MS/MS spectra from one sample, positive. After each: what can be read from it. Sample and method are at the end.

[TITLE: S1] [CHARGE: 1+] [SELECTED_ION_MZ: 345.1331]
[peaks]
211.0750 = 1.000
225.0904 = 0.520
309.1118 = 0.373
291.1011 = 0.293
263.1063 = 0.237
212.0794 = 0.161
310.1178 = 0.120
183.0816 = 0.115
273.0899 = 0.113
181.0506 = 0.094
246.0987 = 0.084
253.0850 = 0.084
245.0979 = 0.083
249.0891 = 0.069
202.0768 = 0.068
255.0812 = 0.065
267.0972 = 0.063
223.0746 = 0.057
C19H21O6+; most likely C19H20O6 as [M+H]+. No structure assigned. RT = 149 s.
Peak formulas, by exact mass: 309.1118 = C19H17O4+ | 291.1011 = C19H15O3+ | 273.0899 = C19H13O2+ | 263.1063 = C18H15O2+ | 253.0850 = C16H13O3+ | 225.0904 = C15H13O2+ | 223.0746 = C15H11O2+ | 211.0750 = C14H11O2+
Possible structures for C19H20O6 [M+H]+ (probability): carpinontriol B, O=C1CCc2ccc(O)c(c2)-c2cc(ccc2O)CC(O)C(O)C1O 13% | Carpinontriol A, O=C1CC(O)C(O)Cc2ccc(O)c(c2)-c2cc(ccc2O)CC1O 11% | O=C1CC(O)Cc2ccc(O)c(c2)-c2cc(ccc2O)CC(O)C1O 4% | not listed 72%

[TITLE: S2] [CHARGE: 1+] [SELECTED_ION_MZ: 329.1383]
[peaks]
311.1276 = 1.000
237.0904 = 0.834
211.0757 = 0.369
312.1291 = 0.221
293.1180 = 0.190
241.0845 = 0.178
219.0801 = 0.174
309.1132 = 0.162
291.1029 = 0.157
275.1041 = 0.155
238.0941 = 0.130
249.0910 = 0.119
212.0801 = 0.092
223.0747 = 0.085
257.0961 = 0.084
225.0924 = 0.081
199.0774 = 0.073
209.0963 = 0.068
C19H21O5+; most likely C19H20O5 as [M+H]+. No structure assigned. RT = 173 s.
Peak formulas, by exact mass: 311.1276 = C19H19O4+ | 293.1180 = C19H17O3+ | 257.0961 = C19H13O+ | 249.0910 = C17H13O2+ | 241.0845 = C15H13O3+ | 237.0904 = C16H13O2+ | 223.0747 = C15H11O2+ | 219.0801 = C16H11O+ | 211.0757 = C14H11O2+ | 209.0963 = C15H13O+

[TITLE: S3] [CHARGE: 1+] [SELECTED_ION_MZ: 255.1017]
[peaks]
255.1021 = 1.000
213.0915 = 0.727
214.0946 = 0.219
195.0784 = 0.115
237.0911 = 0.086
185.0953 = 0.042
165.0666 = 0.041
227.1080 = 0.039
Ion formula C16H15O3+; adduct and structure open. This ion alone may not settle the call. RT = 188 s.
Peak formulas, by exact mass: 255.1021 = C16H15O3+ (precursor) | 237.0911 = C16H13O2+ | 213.0915 = C14H13O2+ | 185.0953 = C13H13O+

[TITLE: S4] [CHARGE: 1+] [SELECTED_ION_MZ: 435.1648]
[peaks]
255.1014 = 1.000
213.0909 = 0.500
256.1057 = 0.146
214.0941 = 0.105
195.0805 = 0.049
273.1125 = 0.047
C22H27O9+; most likely C22H26O9 as [M+H]+. No structure assigned. RT = 188 s.
Peak formulas, by exact mass: 273.1125 = C16H17O4+ | 255.1014 = C16H15O3+ | 213.0909 = C14H13O2+ | 195.0805 = C14H11O+
